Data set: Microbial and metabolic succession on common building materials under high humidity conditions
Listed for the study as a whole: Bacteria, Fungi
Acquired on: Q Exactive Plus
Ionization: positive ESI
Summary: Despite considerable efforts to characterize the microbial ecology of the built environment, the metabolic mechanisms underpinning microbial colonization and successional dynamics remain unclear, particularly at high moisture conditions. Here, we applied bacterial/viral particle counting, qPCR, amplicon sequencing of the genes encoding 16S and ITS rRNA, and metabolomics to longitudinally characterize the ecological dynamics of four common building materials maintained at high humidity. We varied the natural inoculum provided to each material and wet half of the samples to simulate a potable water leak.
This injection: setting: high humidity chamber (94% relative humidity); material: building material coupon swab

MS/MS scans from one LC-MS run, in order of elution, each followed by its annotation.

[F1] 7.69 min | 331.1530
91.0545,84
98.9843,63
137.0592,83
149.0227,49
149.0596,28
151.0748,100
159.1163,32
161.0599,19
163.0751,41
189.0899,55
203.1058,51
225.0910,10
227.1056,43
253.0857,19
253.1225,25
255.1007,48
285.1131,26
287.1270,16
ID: C19H23O5+; most likely C19H22O5 as [M+H]+. No structure assigned.
Peaks: 91.0545 C7H7+; 137.0592 C8H9O2+; 149.0227 C8H5O3+; 149.0596 C9H9O2+; 151.0748 C9H11O2+; 159.1163 C12H15+; 161.0599 C10H9O2+; 163.0751 C10H11O2+; 203.1058 C13H15O2+; 225.0910 C15H13O2+; 227.1056 C15H15O2+; 253.0857 C16H13O3+ (C3H10O2 lost); 253.1225 C17H17O2+ (C2H6O3 lost); 255.1007 C16H15O3+ (C3H8O2 lost); 285.1131 C17H17O4+ (C2H6O lost); 287.1270 C17H19O4+ (C2H4O lost)

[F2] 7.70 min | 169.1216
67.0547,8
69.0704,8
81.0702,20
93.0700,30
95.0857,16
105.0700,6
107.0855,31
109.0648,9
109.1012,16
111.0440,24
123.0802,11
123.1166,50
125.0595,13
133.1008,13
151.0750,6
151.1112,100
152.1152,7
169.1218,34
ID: Ion formula C10H17O2+; adduct and structure open.
Peaks: 67.0547 C5H7+; 69.0704 C5H9+; 81.0702 C6H9+ (C4H8O2 lost); 93.0700 C7H9+ (C3H8O2 lost); 95.0857 C7H11+ (C3H6O2 lost); 105.0700 C8H9+ (C2H8O2 lost); 107.0855 C8H11+ (C2H6O2 lost); 109.0648 C7H9O+ (C3H8O lost); 109.1012 C8H13+ (C2H4O2 lost); 111.0440 C6H7O2+ (C4H10 lost); 123.0802 C8H11O+ (C2H6O lost); 123.1166 C9H15+ (CH2O2 lost); 125.0595 C7H9O2+ (C3H8 lost); 133.1008 C10H13+ (2 H2O lost); 151.1112 C10H15O+ (H2O lost); 169.1218 C10H17O2+ (precursor)

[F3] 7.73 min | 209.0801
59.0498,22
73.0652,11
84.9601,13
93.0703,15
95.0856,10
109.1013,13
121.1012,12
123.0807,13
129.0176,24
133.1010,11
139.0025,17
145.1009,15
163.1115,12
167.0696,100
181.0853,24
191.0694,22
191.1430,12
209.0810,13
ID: Ion formula C11H13O4+; adduct and structure open.
Peaks: 59.0498 C3H7O+; 73.0652 C4H9O+; 93.0703 C7H9+; 95.0856 C7H11+; 109.1013 C8H13+ (C3O4 lost); 121.1012 C9H13+ (C2O4 lost); 123.0807 C8H11O+ (C3H2O3 lost); 129.0176 C5H5O4+ (C6H8 lost); 167.0696 C9H11O3+ (C2H2O lost); 181.0853 C10H13O3+ (CO lost); 191.0694 C11H11O3+ (H2O lost); 209.0810 C11H13O4+ (precursor)

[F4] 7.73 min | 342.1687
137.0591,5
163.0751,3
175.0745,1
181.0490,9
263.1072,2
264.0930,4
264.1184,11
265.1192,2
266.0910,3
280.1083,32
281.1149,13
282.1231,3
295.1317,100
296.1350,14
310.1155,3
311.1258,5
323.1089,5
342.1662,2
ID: Ion formula C20H24NO4+; adduct and structure open.
Peaks: 137.0591 C8H9O2+; 181.0490 C9H9O4+; 280.1083 C18H16O3+•; 295.1317 C19H19O3+ (CH5NO lost); 342.1662 C20H24NO4+ (precursor)

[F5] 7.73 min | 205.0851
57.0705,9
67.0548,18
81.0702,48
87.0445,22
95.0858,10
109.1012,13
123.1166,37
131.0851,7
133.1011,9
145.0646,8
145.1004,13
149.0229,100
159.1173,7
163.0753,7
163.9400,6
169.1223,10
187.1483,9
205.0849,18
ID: Ion formula C12H13O3+; adduct and structure open.
Peaks: 57.0705 C4H9+; 67.0548 C5H7+; 81.0702 C6H9+; 87.0445 C4H7O2+; 131.0851 C10H11+ (C2H2O3 lost); 133.1011 C10H13+ (C2O3 lost); 145.0646 C10H9O+ (C2H4O2 lost); 149.0229 C8H5O3+ (C4H8 lost); 163.0753 C10H11O2+ (C2H2O lost); 205.0849 C12H13O3+ (precursor)
Ranked candidates for C12H12O3 [M+H]+: 16% 3-(acetoxymethyl)-6-methylbenzofuran, CC(=O)OCc1coc2cc(C)ccc12; 84% not listed

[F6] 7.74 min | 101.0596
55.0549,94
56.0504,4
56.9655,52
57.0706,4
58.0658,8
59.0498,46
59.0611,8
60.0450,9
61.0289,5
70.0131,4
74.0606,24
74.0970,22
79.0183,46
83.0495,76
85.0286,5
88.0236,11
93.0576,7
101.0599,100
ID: C5H9O2+; most likely C5H8O2 as [M+H]+. No structure assigned.
Peaks: 55.0549 C4H7+ (CH2O2 lost); 57.0706 C4H9+ (CO2 lost); 59.0498 C3H7O+ (C2H2O lost); 61.0289 C2H5O2+ (C3H4 lost); 83.0495 C5H7O+ (H2O lost); 85.0286 C4H5O2+ (CH4 lost); 101.0599 C5H9O2+ (precursor)
Ranked candidates for C5H8O2 [M+H]+: 35% Acetylacetone, CC(=O)CC(C)=O; 10% 4-Oxopentanal, CC(=O)CCC=O; 9% Glutaraldehyde, O=CCCCC=O; 46% not listed

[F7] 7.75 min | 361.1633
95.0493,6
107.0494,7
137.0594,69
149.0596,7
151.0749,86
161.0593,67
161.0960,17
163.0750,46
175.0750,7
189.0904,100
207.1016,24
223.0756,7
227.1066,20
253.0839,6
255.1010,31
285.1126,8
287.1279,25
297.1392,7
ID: Ion formula C20H25O6+; adduct and structure open.
Peaks: 95.0493 C6H7O+; 107.0494 C7H7O+; 137.0594 C8H9O2+; 149.0596 C9H9O2+; 151.0749 C9H11O2+; 161.0593 C10H9O2+; 161.0960 C11H13O+; 163.0750 C10H11O2+; 175.0750 C11H11O2+; 189.0904 C12H13O2+; 207.1016 C12H15O3+; 227.1066 C15H15O2+; 255.1010 C16H15O3+; 285.1126 C17H17O4+ (C3H8O2 lost); 287.1279 C17H19O4+ (C3H6O2 lost)

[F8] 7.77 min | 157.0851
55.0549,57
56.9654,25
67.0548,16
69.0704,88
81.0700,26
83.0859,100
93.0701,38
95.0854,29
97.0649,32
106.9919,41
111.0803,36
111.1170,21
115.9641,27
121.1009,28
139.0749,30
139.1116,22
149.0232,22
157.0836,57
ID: Unknown.

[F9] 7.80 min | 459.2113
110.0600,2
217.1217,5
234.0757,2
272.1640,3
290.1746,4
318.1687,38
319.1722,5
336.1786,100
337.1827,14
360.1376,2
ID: Not annotated.

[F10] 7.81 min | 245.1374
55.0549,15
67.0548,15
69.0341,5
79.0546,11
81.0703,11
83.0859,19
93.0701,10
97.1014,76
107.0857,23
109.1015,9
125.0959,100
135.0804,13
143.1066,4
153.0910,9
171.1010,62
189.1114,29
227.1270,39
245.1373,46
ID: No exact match. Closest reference: Azelaic acid, O=C(O)CCCCCCCC(=O)O ([M+H]+ 189.1121), shifted by +56.0262 (+C3H4O). 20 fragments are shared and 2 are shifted. So [M+H]+ of C12H20O5. The formula is firmer than the structure.
Peaks: 55.0549 C4H7+; 67.0548 C5H7+; 69.0341 C4H5O+; 79.0546 C6H7+; 81.0703 C6H9+; 83.0859 C6H11+; 93.0701 C7H9+; 97.1014 C7H13+; 107.0857 C8H11+; 109.1015 C8H13+; 125.0959 C8H13O+; 135.0804 C9H11O+; 143.1066 C8H15O2+; 153.0910 C9H13O2+ (C3H8O3 lost); 171.1010 C9H15O3+ (C3H6O2 lost); 189.1114 C9H17O4+ (C3H4O lost); 227.1270 C12H19O4+ (H2O lost); 245.1373 C12H21O5+ (precursor)

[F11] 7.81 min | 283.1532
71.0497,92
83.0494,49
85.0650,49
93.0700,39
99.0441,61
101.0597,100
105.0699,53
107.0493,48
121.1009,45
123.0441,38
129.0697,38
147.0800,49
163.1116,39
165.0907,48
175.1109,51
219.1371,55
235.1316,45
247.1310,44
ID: C15H23O5+; most likely C15H22O5 as [M+H]+. No structure assigned.
Peaks: 71.0497 C4H7O+; 83.0494 C5H7O+; 85.0650 C5H9O+; 93.0700 C7H9+; 99.0441 C5H7O2+; 101.0597 C5H9O2+; 105.0699 C8H9+; 107.0493 C7H7O+; 121.1009 C9H13+; 123.0441 C7H7O2+; 129.0697 C10H9+; 147.0800 C10H11O+; 163.1116 C11H15O+; 165.0907 C10H13O2+; 175.1109 C12H15O+; 219.1371 C14H19O2+ (CH2O2 + H2O lost)

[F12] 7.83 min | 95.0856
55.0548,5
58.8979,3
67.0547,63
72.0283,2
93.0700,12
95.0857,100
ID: Ion formula C7H11+; adduct and structure open.
Peaks: 55.0548 C4H7+ (C3H4 lost); 67.0547 C5H7+ (C2H4 lost); 95.0857 C7H11+ (precursor)

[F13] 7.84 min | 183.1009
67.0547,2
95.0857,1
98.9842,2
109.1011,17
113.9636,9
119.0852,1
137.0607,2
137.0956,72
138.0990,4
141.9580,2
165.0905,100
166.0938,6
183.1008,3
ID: C10H15O3+; most likely C10H14O3 as [M+H]+. No structure assigned.
Peaks: 109.1011 C8H13+ (C2H2O3 lost); 137.0956 C9H13O+ (CH2O2 lost); 165.0905 C10H13O2+ (H2O lost); 183.1008 C10H15O3+ (precursor)

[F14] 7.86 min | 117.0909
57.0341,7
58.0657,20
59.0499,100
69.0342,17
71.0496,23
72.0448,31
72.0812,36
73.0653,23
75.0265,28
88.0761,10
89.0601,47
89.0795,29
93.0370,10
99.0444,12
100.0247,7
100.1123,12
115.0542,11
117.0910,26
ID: Ion formula C6H13O2+; adduct and structure open. May be an in-source fragment.
Peaks: 57.0341 C3H5O+ (C3H8O lost); 59.0499 C3H7O+ (C3H6O lost); 69.0342 C4H5O+ (C2H8O lost); 71.0496 C4H7O+ (C2H6O lost); 73.0653 C4H9O+ (C2H4O lost); 89.0601 C4H9O2+ (C2H4 lost); 117.0910 C6H13O2+ (precursor)

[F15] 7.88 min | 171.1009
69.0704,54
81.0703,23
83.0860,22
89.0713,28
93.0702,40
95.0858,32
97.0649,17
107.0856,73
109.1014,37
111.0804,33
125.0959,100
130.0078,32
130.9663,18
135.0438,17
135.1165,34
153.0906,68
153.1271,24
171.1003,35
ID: C9H15O3+; most likely C9H14O3 as [M+H]+. No structure assigned.
Peaks: 69.0704 C5H9+; 81.0703 C6H9+ (C3H6O3 lost); 83.0860 C6H11+ (C3H4O3 lost); 93.0702 C7H9+ (C2H6O3 lost); 95.0858 C7H11+ (C2H4O3 lost); 97.0649 C6H9O+ (C3H6O2 lost); 107.0856 C8H11+ (CH2O2 + H2O lost); 109.1014 C8H13+ (CH2O3 lost); 111.0804 C7H11O+ (C2H4O2 lost); 125.0959 C8H13O+ (CH2O2 lost); 153.0906 C9H13O2+ (H2O lost); 171.1003 C9H15O3+ (precursor)
Ranked candidates for C9H14O3 [M+H]+: 19% 4-hydroxybut-2-enyl 2-methylbut-2-enoate, CC=C(C)C(=O)OCC=CCO; 5% Myrotheciumone A, CC1C2CC(=O)OC2CC1(C)O; 76% not listed

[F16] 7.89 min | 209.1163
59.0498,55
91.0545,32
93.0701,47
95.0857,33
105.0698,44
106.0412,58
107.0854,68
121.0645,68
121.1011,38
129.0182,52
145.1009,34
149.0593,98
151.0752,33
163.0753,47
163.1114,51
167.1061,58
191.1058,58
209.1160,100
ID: Ion formula C12H17O3+; adduct and structure open.
Peaks: 59.0498 C3H7O+; 91.0545 C7H7+; 93.0701 C7H9+; 95.0857 C7H11+; 105.0698 C8H9+; 106.0412 C7H6O+•; 107.0854 C8H11+; 121.0645 C8H9O+ (C4H8O2 lost); 121.1011 C9H13+ (C3H4O3 lost); 145.1009 C11H13+ (CH2O2 + H2O lost); 149.0593 C9H9O2+ (C3H8O lost); 151.0752 C9H11O2+ (C3H6O lost); 163.0753 C10H11O2+ (C2H6O lost); 163.1114 C11H15O+ (CH2O2 lost); 167.1061 C10H15O2+ (C2H2O lost); 191.1058 C12H15O2+ (H2O lost); 209.1160 C12H17O3+ (precursor)

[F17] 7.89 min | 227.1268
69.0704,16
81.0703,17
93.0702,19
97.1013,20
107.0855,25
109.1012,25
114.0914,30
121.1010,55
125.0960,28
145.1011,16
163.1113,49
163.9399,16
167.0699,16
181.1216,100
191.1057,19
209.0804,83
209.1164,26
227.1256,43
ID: C12H19O4+; most likely C12H18O4 as [M+H]+. No structure assigned.
Peaks: 69.0704 C5H9+; 81.0703 C6H9+; 93.0702 C7H9+; 97.1013 C7H13+; 107.0855 C8H11+; 109.1012 C8H13+; 121.1010 C9H13+; 125.0960 C8H13O+; 145.1011 C11H13+ (CH6O4 lost); 163.1113 C11H15O+ (CH2O2 + H2O lost); 167.0699 C9H11O3+ (C3H8O lost); 181.1216 C11H17O2+ (CH2O2 lost); 191.1057 C12H15O2+ (2 H2O lost); 209.1164 C12H17O3+ (H2O lost); 227.1256 C12H19O4+ (precursor)

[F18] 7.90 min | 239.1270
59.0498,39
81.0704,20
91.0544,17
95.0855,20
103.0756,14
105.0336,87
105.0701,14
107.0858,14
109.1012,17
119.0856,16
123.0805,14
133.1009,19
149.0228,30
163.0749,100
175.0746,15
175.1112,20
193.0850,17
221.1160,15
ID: C13H19O4+; most likely C13H18O4 as [M+H]+. No structure assigned.
Peaks: 59.0498 C3H7O+; 81.0704 C6H9+; 91.0544 C7H7+; 95.0855 C7H11+; 103.0756 C5H11O2+; 105.0336 C7H5O+; 105.0701 C8H9+; 107.0858 C8H11+; 109.1012 C8H13+; 119.0856 C9H11+; 123.0805 C8H11O+; 133.1009 C10H13+; 163.0749 C10H11O2+ (C3H8O2 lost); 175.0746 C11H11O2+ (C2H8O2 lost); 175.1112 C12H15O+ (CH2O2 + H2O lost); 193.0850 C11H13O3+ (C2H6O lost)

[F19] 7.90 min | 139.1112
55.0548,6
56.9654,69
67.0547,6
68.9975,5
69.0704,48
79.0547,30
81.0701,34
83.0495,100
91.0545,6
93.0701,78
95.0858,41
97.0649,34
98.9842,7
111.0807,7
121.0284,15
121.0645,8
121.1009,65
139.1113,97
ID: Ion formula C9H15O+; adduct and structure open.
Peaks: 55.0548 C4H7+ (C5H8O lost); 67.0547 C5H7+ (C4H8O lost); 69.0704 C5H9+ (C4H6O lost); 79.0547 C6H7+ (C3H8O lost); 81.0701 C6H9+ (C3H6O lost); 83.0495 C5H7O+ (C4H8 lost); 91.0545 C7H7+ (C2H8O lost); 93.0701 C7H9+ (C2H6O lost); 95.0858 C7H11+ (C2H4O lost); 97.0649 C6H9O+ (C3H6 lost); 111.0807 C7H11O+ (C2H4 lost); 121.1009 C9H13+ (H2O lost); 139.1113 C9H15O+ (precursor)

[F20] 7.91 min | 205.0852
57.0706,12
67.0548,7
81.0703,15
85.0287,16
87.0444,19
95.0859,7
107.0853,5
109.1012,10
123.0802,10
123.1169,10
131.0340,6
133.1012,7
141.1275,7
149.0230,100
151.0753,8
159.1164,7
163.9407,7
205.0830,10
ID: Ion formula C12H13O3+; adduct and structure open.
Peaks: 57.0706 C4H9+; 67.0548 C5H7+; 81.0703 C6H9+; 85.0287 C4H5O2+; 87.0444 C4H7O2+; 107.0853 C8H11+ (C4H2O3 lost); 123.0802 C8H11O+ (C4H2O2 lost); 133.1012 C10H13+ (C2O3 lost); 149.0230 C8H5O3+ (C4H8 lost); 151.0753 C9H11O2+ (C3H2O lost)
